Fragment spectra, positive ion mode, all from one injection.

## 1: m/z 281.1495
91.0548 : 7 [C7H7+]
99.0455 : 4
119.0494 : 6 [C8H7O+]
120.0824 : 5
121.0289 : 9 [C7H5O2+]
121.0412 : 4
121.0664 : 5
136.0757 : 100 [C8H10NO+]
137.0794 : 12
139.0519 : 4
167.0724 : 5
182.0839 : 11 [C12H10N2+•]
221.0820 : 15 [C12H13O4+]
223.0983 : 9
-> C14H21N2O4+; most likely C14H20N2O4 as [M+H]+. No structure assigned. (p = 0.96). Observed at 0.7 min.

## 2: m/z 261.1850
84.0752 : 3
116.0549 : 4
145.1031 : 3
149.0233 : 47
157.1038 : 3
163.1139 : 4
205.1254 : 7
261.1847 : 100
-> Unknown. Observed at 0.2 min.

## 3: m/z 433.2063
140.0684 : 6
146.0600 : 21 [C9H8NO+]
181.0495 : 8 [C9H9O4+]
188.0706 : 100 [C11H10NO2+]
189.0741 : 14
205.0971 : 35 [C11H13N2O2+]
206.1000 : 4
-> C21H29N4O6+; most likely C21H28N4O6 as [M+H]+. No structure assigned. (p = 0.97). Observed at 1.0 min.

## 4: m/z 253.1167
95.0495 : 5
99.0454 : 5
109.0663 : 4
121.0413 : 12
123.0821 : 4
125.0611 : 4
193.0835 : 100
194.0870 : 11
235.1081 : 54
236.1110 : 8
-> No annotation. Observed at 1.3 min.

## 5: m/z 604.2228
167.0702 : 12 [C9H11O3+]
177.0545 : 7 [C10H9O3+]
181.0495 : 100 [C9H9O4+]
182.0528 : 12
199.0599 : 9 [C9H11O5+]
209.0808 : 7 [C11H13O4+]
227.0912 : 6 [C11H15O5+]
325.0916 : 7 [C15H17O8+]
343.1022 : 6 [C15H19O9+]
-> C26H38NO15+; most likely C26H34O15 as [M+NH4]+. No structure assigned. (p = 1.00). Observed at 2.1 min.
Candidates for C26H34O15 [M+NH4]+, with the chance of each: COc1cc(C(=O)OCC2OC(OC(CO)C(O)c3cc(OC)c(O)c(OC)c3)C(O)C(O)C2O)cc(OC)c1O: 0.45 | COc1cc(C(=O)OCC2OC(Oc3c(OC)cc(C(O)C(O)CO)cc3OC)C(O)C(O)C2O)cc(OC)c1O (in silico): 0.10 | something else: 0.45

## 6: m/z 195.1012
93.0704 : 15 [C7H9+]
95.0496 : 17 [C6H7O+]
99.0455 : 17
107.0859 : 29 [C8H11+]
109.0651 : 23 [C7H9O+]
131.0857 : 16 [C10H11+]
135.0804 : 27 [C9H11O+]
137.0598 : 30 [C8H9O2+]
149.0961 : 38 [C10H13O+]
151.0755 : 22 [C9H11O2+]
153.0908 : 13 [C9H13O2+]
177.0909 : 27 [C11H13O2+]
179.0694 : 20
195.1015 : 100 [C11H15O3+ precursor]
-> Ion formula C11H15O3+; adduct and structure open. (p = 1.00). Observed at 1.3 min.

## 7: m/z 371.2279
87.0446 : 4 [C4H7O2+]
89.0602 : 100 [C4H9O2+]
90.0635 : 5
133.0860 : 59 [C6H13O3+]
134.0893 : 5
177.1121 : 14 [C8H17O4+]
371.2255 : 4 [C16H35O9+ precursor]
-> Ion formula C16H35O9+; adduct and structure open. (p = 0.99). Observed at 2.0 min.

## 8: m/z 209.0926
121.0399 : 8 [C6H5N2O+]
191.0815 : 100 [C10H11N2O2+]
192.0850 : 13
209.0925 : 13 [C10H13N2O3+ precursor]
-> Ion formula probably C10H13N2O3+. (p = 0.56). Observed at 0.6 min.

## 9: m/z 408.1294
81.0341 : 15 [C5H5O+]
85.0290 : 9 [C4H5O2+]
99.0445 : 7 [C5H7O2+]
106.0291 : 73 [C6H4NO+]
109.0287 : 24 [C6H5O2+]
124.0395 : 100 [C6H6NO2+]
125.0429 : 9
127.0391 : 14 [C6H7O3+]
250.0709 : 43 [C12H12NO5+]
251.0747 : 8
268.0814 : 37 [C12H14NO6+]
276.1341 : 8
278.1609 : 42
408.1282 : 11 [C19H22NO9+ precursor]
-> C19H22NO9+; most likely C19H21NO9 as [M+H]+. No structure assigned. Class: Organooxygen compounds. (p = 0.96). Observed at 2.1 min.
Candidates for C19H21NO9 [M+H]+, with the chance of each: COc1cc(O)ccc1OC1OC(COC(=O)c2cccnc2)C(O)C(O)C1O (in silico): 0.07 | COc1cc(OC2OC(COC(=O)c3cccnc3)C(O)C(O)C2O)ccc1O (in silico): 0.03 | something else: 0.90

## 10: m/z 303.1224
137.0597 : 100 [C8H9O2+]
138.0630 : 11
185.1171 : 5
-> C17H19O5+; most likely C17H18O5 as [M+H]+. No structure assigned. (p = 0.98). Observed at 1.7 min.

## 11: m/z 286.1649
85.0402 : 5
115.0868 : 12
128.0707 : 5 [C6H10NO2+]
144.0655 : 14 [C6H10NO3+]
172.0604 : 100 [C7H10NO4+]
173.0640 : 9
240.1590 : 9 [C13H22NO3+]
286.1648 : 8 [C14H24NO5+ precursor]
-> C14H24NO5+; most likely C14H23NO5 as [M+H]+. No structure assigned. (p = 0.92). Observed at 2.1 min.

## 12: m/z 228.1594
84.0449 : 24 [C4H6NO+]
86.0970 : 37 [C5H12N+]
100.1125 : 100 [C6H14N+]
101.1158 : 13
109.0651 : 8 [C7H9O+]
116.0708 : 71 [C5H10NO2+]
118.0865 : 22 [C5H12NO2+]
123.0806 : 37
151.0754 : 8 [C9H11O2+]
165.0909 : 28 [C10H13O2+]
167.1066 : 10 [C10H15O2+]
183.1134 : 37
209.1649 : 23
210.1684 : 10
-> C12H22NO3+; most likely C12H21NO3 as [M+H]+. No structure assigned. (p = 0.75). Observed at 1.3 min.

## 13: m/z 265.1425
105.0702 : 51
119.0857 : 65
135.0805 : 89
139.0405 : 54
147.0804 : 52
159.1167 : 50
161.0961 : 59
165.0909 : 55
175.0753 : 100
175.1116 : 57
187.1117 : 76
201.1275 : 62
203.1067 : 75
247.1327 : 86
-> Unknown. Observed at 1.6 min.

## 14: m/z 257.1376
99.0445 : 6 [C5H7O2+]
105.0702 : 16 [C8H9+]
133.0648 : 62 [C9H9O+]
134.0681 : 6
137.0597 : 100 [C8H9O2+]
138.0630 : 10
153.0547 : 6 [C8H9O3+]
163.0752 : 7 [C10H11O2+]
165.0910 : 37 [C10H13O2+]
166.0944 : 5
183.1013 : 8 [C10H15O3+]
185.0807 : 16 [C9H13O4+]
223.0543 : 7
257.1361 : 6 [C13H21O5+ precursor]
-> C13H21O5+; most likely C13H20O5 as [M+H]+. No structure assigned. (p = 0.96). Observed at 1.9 min.
Candidates for C13H20O5 [M+H]+, with the chance of each: 2-[4-(3-Hydroxypropyl)-2-methoxyphenoxy]-1,3-propanediol, COc1cc(CCCO)ccc1OC(CO)CO: 0.18 | something else: 0.82

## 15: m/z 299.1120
182.0576 : 15 [C9H10O4+•]
192.0780 : 28 [C11H12O3+•]
194.0573 : 100 [C10H10O4+•]
197.0807 : 38 [C10H13O4+]
209.0807 : 47 [C11H13O4+]
220.0727 : 15 [C12H12O4+•]
223.0961 : 25 [C12H15O4+]
235.0964 : 22 [C13H15O4+]
236.0680 : 16 [C12H12O5+•]
251.0953 : 44
263.0911 : 43 [C14H15O5+]
281.1062 : 16
281.1409 : 25
299.1147 : 28 [C14H19O7+ precursor]
-> Ion formula C14H19O7+; adduct and structure open. (p = 0.98). Observed at 1.7 min.

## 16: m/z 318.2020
85.0402 : 27 [C3H5N2O+]
102.0917 : 5 [C5H12NO+]
113.0712 : 14 [C5H9N2O+]
115.0869 : 5 [C5H11N2O+]
116.0708 : 60 [C5H10NO2+]
137.0708 : 12 [C7H9N2O+]
159.0764 : 23 [C6H11N2O3+]
182.0924 : 15
200.1029 : 100 [C8H14N3O3+]
201.1065 : 11
203.1388 : 4 [C9H19N2O3+]
282.1812 : 6 [C14H24N3O3+]
300.1915 : 20 [C14H26N3O4+]
318.2017 : 28 [C14H28N3O5+ precursor]
-> Ion formula probably C14H28N3O5+. (p = 0.61). Observed at 1.7 min.

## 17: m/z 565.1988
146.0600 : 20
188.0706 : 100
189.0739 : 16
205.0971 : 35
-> No confident match or formula. Observed at 1.1 min.

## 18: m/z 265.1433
95.0496 : 12 [C6H7O+]
105.0702 : 12 [C8H9+]
111.0443 : 33 [C6H7O2+]
119.0857 : 13 [C9H11+]
145.1011 : 13 [C11H13+]
147.0803 : 20 [C10H11O+]
159.0804 : 16 [C11H11O+]
159.1167 : 16 [C12H15+]
175.0752 : 27 [C11H11O2+]
187.1116 : 14 [C13H15O+]
189.0908 : 12 [C12H13O2+]
193.0858 : 45 [C11H13O3+]
247.1324 : 12 [C15H19O3+]
265.1427 : 100 [C15H21O4+ precursor]
-> Ion formula C15H21O4+; adduct and structure open. (p = 1.00). Observed at 2.1 min.

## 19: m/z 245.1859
86.0970 : 80 [C5H12N+]
88.0399 : 30 [C3H6NO2+]
115.0868 : 16 [C5H11N2O+]
116.0709 : 100 [C5H10NO2+]
118.0865 : 19 [C5H12NO2+]
132.1020 : 75 [C6H14NO2+]
141.1040 : 17
166.0863 : 23
182.1539 : 40 [C11H20NO+]
201.1233 : 57 [C9H17N2O3+]
212.0916 : 19
215.0891 : 18
227.1753 : 28 [C12H23N2O2+]
245.1858 : 17 [C12H25N2O3+ precursor]
-> C12H25N2O3+; most likely C12H24N2O3 as [M+H]+. No structure assigned. (p = 0.77). Observed at 0.8 min.

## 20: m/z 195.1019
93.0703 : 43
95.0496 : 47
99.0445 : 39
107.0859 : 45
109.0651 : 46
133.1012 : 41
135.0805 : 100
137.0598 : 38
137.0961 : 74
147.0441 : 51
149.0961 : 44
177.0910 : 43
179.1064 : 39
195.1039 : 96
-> Unassigned. Observed at 2.0 min.

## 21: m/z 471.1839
95.0109 : 1 [C3H4NaO2+]
113.0212 : 2 [C3H6NaO3+]
185.0422 : 3 [C6H10NaO5+]
201.0368 : 2 [C6H10NaO6+]
203.0525 : 2 [C6H12NaO6+]
219.0627 : 1 [C10H12NaO4+]
234.0862 : 16 [C11H15NaO4+•]
235.0914 : 3
259.0787 : 5 [C9H16NaO7+]
277.1047 : 3 [C13H18NaO5+]
440.1652 : 2 [C19H29NaO10+•]
441.1725 : 4 [C19H30NaO10+]
442.1754 : 2
471.1834 : 100 [C20H32NaO11+ precursor]
-> C20H32NaO11+; most likely C20H32O11 as [M+Na]+. No structure assigned. (p = 0.99). Observed at 2.1 min.
Candidates for C20H32O11 [M+Na]+, with the chance of each: COc1cc(CCCO)cc(OC)c1OC(CO)COC1OC(CO)C(O)C(O)C1O (in silico): 0.19 | COc1cc(OC(CO)COC2OC(CO)C(O)C(O)C2O)c(OC)cc1CCCO: 0.13 | something else: 0.68

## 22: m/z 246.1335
85.0289 : 14 [C4H5O2+]
85.0401 : 5
86.0242 : 37 [C3H4NO2+]
86.0969 : 21 [C5H12N+]
95.0496 : 5 [C6H7O+]
99.0808 : 6 [C6H11O+]
102.0553 : 9 [C4H8NO2+]
104.0346 : 8 [C3H6NO3+]
132.0292 : 100 [C4H6NO4+]
133.0328 : 5
153.0908 : 5 [C9H13O2+]
200.1280 : 11 [C10H18NO3+]
246.1335 : 5 [C11H20NO5+ precursor]
-> C11H20NO5+; most likely C11H19NO5 as [M+H]+. No structure assigned. Class: Carboxylic acids and derivatives. (p = 0.98). Observed at 1.7 min.
Candidates for C11H19NO5 [M+H]+, with the chance of each: CCCCCC(=O)CC(NCC(=O)O)C(=O)O (in silico): 0.20 | something else: 0.80

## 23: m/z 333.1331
137.0598 : 89 [C8H9O2+]
138.0630 : 9
167.0702 : 100 [C9H11O3+]
168.0736 : 11
288.0988 : 6
303.1424 : 14
-> Level 3: related to the [M+H]+ ion of Epiafzelechin Trimethyl Ether, COc1ccc(C2Oc3cc(OC)cc(OC)c3CC2O)cc1, with +O (+15.9949 Da). Formula C18H20O6, [M+H]+. The scaffold is a hypothesis. Observed at 1.7 min.

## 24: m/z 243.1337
84.0450 : 31 [C4H6NO+]
85.0290 : 5 [C4H5O2+]
85.0402 : 8 [C3H5N2O+]
86.0970 : 100 [C5H12N+]
95.0496 : 7 [C6H7O+]
102.0917 : 8 [C5H12NO+]
109.0651 : 4 [C7H9O+]
129.0659 : 17 [C5H9N2O2+]
132.1020 : 24 [C6H14NO2+]
197.1286 : 44 [C10H17N2O2+]
198.1319 : 6
207.1379 : 5
-> Ion formula C11H19N2O4+; adduct and structure open. (p = 1.00). Observed at 1.8 min.

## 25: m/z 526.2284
140.0681 : 8
211.0752 : 100 [C14H11O2+]
212.0786 : 18
225.0908 : 13 [C15H13O2+]
251.1060 : 12 [C17H15O2+]
253.0858 : 25 [C16H13O3+]
257.0960 : 6 [C19H13O+]
269.1168 : 8 [C17H17O3+]
275.1064 : 20 [C19H15O2+]
276.1097 : 5
293.1168 : 21
311.1275 : 53
312.1306 : 13
347.1486 : 11 [C19H23O6+]
-> C25H36NO11+; most likely C25H32O11 as [M+NH4]+. No structure assigned. (p = 0.99). Observed at 2.0 min.

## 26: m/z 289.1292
86.0970 : 27 [C5H12N+]
116.0708 : 15 [C5H10NO2+]
123.0443 : 17 [C7H7O2+]
135.0441 : 10 [C8H7O2+]
139.0390 : 35 [C7H7O3+]
171.1015 : 14
173.1313 : 7
176.1185 : 7 [C10H14N3+]
198.0875 : 8 [C8H12N3O3+]
212.0706 : 14 [C13H10NO2+]
230.0811 : 61 [C13H12NO3+]
231.0844 : 13
271.1239 : 7
289.1293 : 100 [C14H17N4O3+ precursor]
-> Ion formula C14H17N4O3+; adduct and structure open. (p = 0.93). Observed at 0.7 min.

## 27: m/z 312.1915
81.0349 : 5
85.0298 : 5
87.0453 : 5
89.0611 : 7
95.0619 : 5
110.0716 : 22 [C5H8N3+]
151.0391 : 61 [C8H7O3+]
156.0788 : 10
169.0520 : 6
221.1654 : 10 [C13H21N2O+]
266.1861 : 46 [C14H24N3O2+]
267.1936 : 6 [C14H25N3O2+•]
295.0859 : 5
312.1916 : 100 [C15H26N3O4+ precursor]
-> C15H26N3O4+; most likely C15H25N3O4 as [M+H]+. No structure assigned. Class: Carboxylic acids and derivatives. (p = 0.92). Observed at 1.4 min.
Candidates for C15H25N3O4 [M+H]+, with the chance of each: CCCCCC1OC(O)CC1n1cnc(CC(N)C(=O)O)c1: 0.09 | O=C(CCCCCCCCO)NC(Cc1cnc[nH]1)C(=O)O (in silico): 0.06 | something else: 0.85

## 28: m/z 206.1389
76.0764 : 100 [C3H10NO+]
81.0705 : 6
85.0662 : 6
95.0497 : 9 [C6H7O+]
102.0554 : 30 [C4H8NO2+]
103.0770 : 6
120.0811 : 20
125.0600 : 7
166.0863 : 6
170.1177 : 20 [C9H16NO2+]
171.0652 : 9
188.1281 : 42 [C9H18NO3+]
189.1308 : 7
206.1418 : 94
-> [M+H]+ of C9H19NO4. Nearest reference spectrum Dexpanthenol, CC(C)(CO)C(O)C(=O)NCCCO; the fit is partial, so an isomer is as likely. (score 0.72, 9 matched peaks). Observed at 0.7 min.

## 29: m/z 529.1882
140.0696 : 1
184.0750 : 1
185.0832 : 1
205.0476 : 3 [C9H10NaO4+]
229.0709 : 1 [C10H13O6+]
234.0860 : 4 [C11H15NaO4+•]
235.0970 : 2 [C13H15O4+]
317.0840 : 18 [C11H18NaO9+]
318.0932 : 2
397.1468 : 2 [C17H26NaO9+]
441.1436 : 1
529.1889 : 100 [C22H34NaO13+ precursor]
-> C22H34NaO13+; most likely C22H34O13 as [M+Na]+. No structure assigned. (p = 0.94). Observed at 1.9 min.

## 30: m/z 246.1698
85.0290 : 17 [C4H5O2+]
86.0969 : 43
95.0496 : 60 [C6H7O+]
99.0444 : 100 [C5H7O2+]
109.0651 : 39 [C7H9O+]
132.0292 : 26
133.1012 : 17 [C10H13+]
135.0805 : 47 [C9H11O+]
151.1118 : 36 [C10H15O+]
153.0909 : 65 [C9H13O2+]
169.1223 : 51 [C10H17O2+]
175.1116 : 18 [C12H15O+]
193.1223 : 41 [C12H17O2+]
211.1327 : 83 [C12H19O3+]
-> Ion formula C12H24NO4+; adduct and structure open. (p = 1.00). Observed at 1.9 min.

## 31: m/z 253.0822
97.0652 : 18 [C6H9O+]
120.0810 : 36 [C8H10N+]
121.0398 : 20 [C6H5N2O+]
136.0758 : 6 [C8H10NO+]
139.0502 : 73 [C6H7N2O2+]
140.0541 : 6
165.0545 : 6 [C9H9O3+]
168.0105 : 5
182.0811 : 10 [C9H12NO3+]
217.0608 : 9 [C11H9N2O3+]
235.0713 : 100 [C11H11N2O4+]
235.1058 : 10
236.0744 : 16
253.0820 : 16 [C11H13N2O5+ precursor]
-> C11H13N2O5+; most likely C11H12N2O5 as [M+H]+. No structure assigned. (p = 0.91). Observed at 0.6 min.
Candidates for C11H12N2O5 [M+H]+, with the chance of each: O=C(O)CCCC(=O)Nc1ncccc1C(=O)O (in silico): 0.15 | something else: 0.85

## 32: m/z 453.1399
123.0442 : 51 [C7H7O2+]
124.0491 : 4
139.0389 : 100 [C7H7O3+]
140.0441 : 9
140.0700 : 7
147.0442 : 15 [C9H7O2+]
163.0411 : 5
165.0545 : 25 [C9H9O3+]
188.0704 : 15
205.1003 : 5
207.0662 : 6 [C11H11O4+]
227.0825 : 6
291.0859 : 35 [C15H15O6+]
292.0943 : 6
-> C21H25O11+; most likely C21H24O11 as [M+H]+. No structure assigned. (p = 0.98). Observed at 1.1 min.
Candidates for C21H24O11 [M+H]+, with the chance of each: Catechin 7-O-glucopyranoside, OCC1OC(Oc2cc(O)c3c(c2)OC(c2ccc(O)c(O)c2)C(O)C3)C(O)C(O)C1O: 0.50 | Catechin-5-O-glucoside, OCC1OC(Oc2cc(O)cc3c2CC(O)C(c2ccc(O)c(O)c2)O3)C(O)C(O)C1O: 0.17 | Catechin 4'-O-glucopyranoside, OCC1OC(Oc2ccc(C3Oc4cc(O)cc(O)c4CC3O)cc2O)C(O)C(O)C1O: 0.07 | Catechin 3'-glucoside, OCC1OC(Oc2cc(C3Oc4cc(O)cc(O)c4CC3O)ccc2O)C(O)C(O)C1O: 0.05 | something else: 0.21

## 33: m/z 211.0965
81.0706 : 30 [C6H9+]
83.0870 : 15
95.0860 : 33 [C7H11+]
99.0444 : 27 [C5H7O2+]
105.0339 : 51 [C7H5O+]
109.0663 : 22
109.1015 : 32 [C8H13+]
133.1026 : 17
135.0820 : 17
135.1170 : 25
149.0598 : 100 [C9H9O2+]
153.0928 : 21
167.0727 : 35
193.1260 : 16
-> Ion formula C11H15O4+; adduct and structure open. (p = 0.99). Observed at 0.1 min.

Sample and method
Organism: Homo sapiens
MS platform: Q Exactive
This injection: material: skin swab
Title: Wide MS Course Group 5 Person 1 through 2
